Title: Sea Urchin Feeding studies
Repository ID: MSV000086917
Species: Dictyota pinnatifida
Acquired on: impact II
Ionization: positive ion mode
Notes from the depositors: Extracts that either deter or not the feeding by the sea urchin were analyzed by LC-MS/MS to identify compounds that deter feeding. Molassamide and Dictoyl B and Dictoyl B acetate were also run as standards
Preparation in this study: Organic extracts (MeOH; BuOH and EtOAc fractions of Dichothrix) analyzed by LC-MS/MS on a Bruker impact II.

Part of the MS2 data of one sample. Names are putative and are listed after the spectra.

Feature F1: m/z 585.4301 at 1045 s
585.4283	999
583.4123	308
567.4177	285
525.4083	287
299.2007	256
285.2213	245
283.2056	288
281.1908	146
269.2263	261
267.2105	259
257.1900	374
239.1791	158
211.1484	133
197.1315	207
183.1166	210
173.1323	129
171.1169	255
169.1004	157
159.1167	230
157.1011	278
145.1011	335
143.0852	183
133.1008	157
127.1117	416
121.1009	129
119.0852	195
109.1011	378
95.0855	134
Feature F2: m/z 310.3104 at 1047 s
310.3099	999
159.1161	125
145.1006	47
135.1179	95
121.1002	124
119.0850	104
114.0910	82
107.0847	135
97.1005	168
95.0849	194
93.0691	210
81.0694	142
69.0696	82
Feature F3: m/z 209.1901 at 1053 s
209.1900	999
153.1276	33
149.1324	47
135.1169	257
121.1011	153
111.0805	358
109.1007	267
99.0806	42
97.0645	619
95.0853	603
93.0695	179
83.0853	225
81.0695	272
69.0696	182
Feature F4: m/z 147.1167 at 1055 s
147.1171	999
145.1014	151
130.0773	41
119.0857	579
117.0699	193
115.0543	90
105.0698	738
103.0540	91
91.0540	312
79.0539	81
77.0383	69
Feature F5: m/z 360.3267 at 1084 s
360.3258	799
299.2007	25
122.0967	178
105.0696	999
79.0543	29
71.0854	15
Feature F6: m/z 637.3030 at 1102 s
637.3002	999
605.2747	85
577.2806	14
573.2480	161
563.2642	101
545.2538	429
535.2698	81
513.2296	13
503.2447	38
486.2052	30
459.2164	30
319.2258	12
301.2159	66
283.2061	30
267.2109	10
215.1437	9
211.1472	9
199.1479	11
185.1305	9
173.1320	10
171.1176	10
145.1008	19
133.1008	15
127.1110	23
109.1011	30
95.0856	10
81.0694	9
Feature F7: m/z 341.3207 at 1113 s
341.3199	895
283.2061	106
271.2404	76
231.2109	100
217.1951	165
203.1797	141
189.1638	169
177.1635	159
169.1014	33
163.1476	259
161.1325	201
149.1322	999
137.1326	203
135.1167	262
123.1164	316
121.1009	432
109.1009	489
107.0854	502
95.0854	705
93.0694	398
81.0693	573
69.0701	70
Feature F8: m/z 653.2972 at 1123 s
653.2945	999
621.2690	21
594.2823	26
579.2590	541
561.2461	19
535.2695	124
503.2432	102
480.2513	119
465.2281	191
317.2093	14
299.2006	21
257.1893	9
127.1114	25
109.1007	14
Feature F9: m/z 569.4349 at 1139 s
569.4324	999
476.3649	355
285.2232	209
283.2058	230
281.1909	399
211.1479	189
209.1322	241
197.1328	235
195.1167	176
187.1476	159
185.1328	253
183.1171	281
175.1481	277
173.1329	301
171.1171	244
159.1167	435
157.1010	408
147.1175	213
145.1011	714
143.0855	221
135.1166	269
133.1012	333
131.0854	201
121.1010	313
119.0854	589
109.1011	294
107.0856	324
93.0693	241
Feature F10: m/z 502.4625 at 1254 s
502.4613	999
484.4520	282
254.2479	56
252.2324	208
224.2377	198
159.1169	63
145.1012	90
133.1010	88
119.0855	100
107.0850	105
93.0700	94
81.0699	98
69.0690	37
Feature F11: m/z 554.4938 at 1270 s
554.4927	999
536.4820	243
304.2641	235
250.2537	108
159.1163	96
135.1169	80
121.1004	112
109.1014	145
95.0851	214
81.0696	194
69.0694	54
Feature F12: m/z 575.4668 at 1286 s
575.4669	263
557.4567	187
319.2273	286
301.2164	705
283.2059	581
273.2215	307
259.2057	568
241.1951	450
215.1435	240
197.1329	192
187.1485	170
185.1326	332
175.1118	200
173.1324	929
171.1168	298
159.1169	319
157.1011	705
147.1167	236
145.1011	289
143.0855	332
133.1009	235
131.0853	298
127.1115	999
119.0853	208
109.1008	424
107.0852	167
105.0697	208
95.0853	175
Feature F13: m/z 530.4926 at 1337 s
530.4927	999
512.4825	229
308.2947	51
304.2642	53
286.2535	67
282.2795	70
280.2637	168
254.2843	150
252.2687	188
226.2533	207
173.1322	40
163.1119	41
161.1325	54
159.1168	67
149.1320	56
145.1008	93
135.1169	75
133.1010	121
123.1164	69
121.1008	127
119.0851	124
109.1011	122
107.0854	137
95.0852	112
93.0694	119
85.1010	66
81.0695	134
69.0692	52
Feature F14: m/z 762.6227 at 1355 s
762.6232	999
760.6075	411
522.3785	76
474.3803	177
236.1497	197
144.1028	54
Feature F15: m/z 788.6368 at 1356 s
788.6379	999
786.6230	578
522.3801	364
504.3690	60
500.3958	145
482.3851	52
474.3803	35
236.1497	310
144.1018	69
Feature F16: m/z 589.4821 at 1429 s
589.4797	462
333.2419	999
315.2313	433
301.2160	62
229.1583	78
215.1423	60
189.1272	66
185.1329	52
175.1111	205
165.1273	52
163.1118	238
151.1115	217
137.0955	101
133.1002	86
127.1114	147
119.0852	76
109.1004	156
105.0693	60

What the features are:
F1 (585.4301): Fragment formulas: 567.4177 C40H55O2+, 525.4083 C38H53O+, 283.2056 C20H27O+, 269.2263 C20H29+, 257.1900 C18H25O+, 109.1011 C8H13+. Composition C40H57O3+; not identified further.
F2 (310.3104): Best ion formula, uncertain: C20H40NO+.
F3 (209.1901): Fragment formulas: 111.0805 C7H11O+, 97.0645 C6H9O+, 95.0853 C7H11+, 81.0695 C6H9+. Composition C14H25O+; not identified further.
F4 (147.1167): Composition C11H15+; not identified further.
F5 (360.3267): Likely formula C24H41NO ([M+H]+, ion C24H42NO+). Likely class: Fatty Acyls.
Ranked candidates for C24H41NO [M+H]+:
- C16 0 N-Acyl 2-phenylethylamine, CCCCCCCCCCCCCCCC(=O)NCCc1ccccc1, p=30%
- other, p=70%
F6 (637.3030): Likely formula C37H40N4O6 ([M+H]+, ion C37H41N4O6+). Likely class: Tetrapyrroles and derivatives.
Ranked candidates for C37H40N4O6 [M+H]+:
- C=Cc1c(C)c2cc3nc(c(CC(=O)OC)c4nc(cc5[nH]c(cc1[nH]2)c(C)c5CC)C(C)=C4C(=O)OC)C(=CCC(=O)OC)C3C, p=26%
- C=Cc1c(C)c2cc3nc(c(CCC(=O)OC)c4nc(cc5[nH]c(cc1[nH]2)c(C)c5CC)C(C)=C4C(=O)OC)C(CCC(=O)O)=C3C, p=3%
- other, p=71%
F7 (341.3207): Main product ions: 149.1322 C11H17+, 107.0854 C8H11+, 95.0854 C7H11+, 81.0693 C6H9+. Composition C25H41+; not identified further.
F8 (653.2972): Assigned ions: 579.2590 C34H35N4O5+, 480.2513 C32H34NO3+. Likely formula C37H40N4O7 ([M+H]+, ion C37H41N4O7+). Likely class: Tetrapyrroles and derivatives.
Ranked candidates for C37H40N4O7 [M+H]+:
- C=Cc1c(C)c2cc3nc(c4c5nc(cc6[nH]c(cc1[nH]2)c(C)c6CC)C(C)=C5C(=O)OC4(OC)C(=O)OC)C(CCC(=O)OC)C3C, p=30%
- C=Cc1c2[nH]c(c1C)C=C1N=C(C(=C(O)C(=O)OC)C3=NC(=CC4=NC(=C2)C(C)=C4CC)C(C)=C3C(=O)OC)C(CCC(=O)OC)C1C, p=24%
- CCC1=C(C=O)c2cc3[nH]c(cc4nc(c5c6[nH]c(cc1n2)c(C)c6C(=O)C5(OC)C(=O)OC)C(CCC(=O)OC)C4C)c(C)c3CC (in silico), p=3%
- other, p=43%
F9 (569.4349): Fragment formulas: 119.0854 C9H11+, 107.0856 C8H11+. Tentative: Zeaxanthin (C40H56O2, [M+H]+), CC(C=CC=C(C)C=CC1=C(C)CC(O)CC1(C)C)=CC=CC=C(C)C=CC=C(C)C=CC1=C(C)CC(O)CC1(C)C, or a close isomer. Belongs to Lipids and lipid-like molecules / Prenol lipids.
F10 (502.4625): Best ion formula, uncertain: C33H60NO2+.
F11 (554.4938): Fragment formulas: 536.4820 C37H62NO+, 304.2641 C20H34NO+, 95.0851 C7H11+, 81.0696 C6H9+. Best ion formula, uncertain: C37H64NO2+.
Ranked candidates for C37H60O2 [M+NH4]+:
- CCC=CCCCCC(=O)OC1CCC2(C)C(=CCC3C2CCC2(C)C(C(C)C=CC(C)C(C)C)CCC32)C1, p=12%
- other, p=88%
F12 (575.4668): Fragments: 301.2164 C20H29O2+, 283.2059 C20H27O+, 259.2057 C18H27O+. Composition C36H63O5+; not identified further.
F13 (530.4926): Best ion formula, uncertain: C35H64NO2+.
F14 (762.6227): Level 3: DGTS 36:3 | C46H83NO7 | [M+H]+.
F15 (788.6368): DGTS or DGTA betaine lipid; DGTS 38:4; C48H85NO7; [M+H]+.
F16 (589.4821): Assigned ions: 333.2419 C21H33O3+, 315.2313 C21H31O2+. Composition C37H65O5+; not identified further.
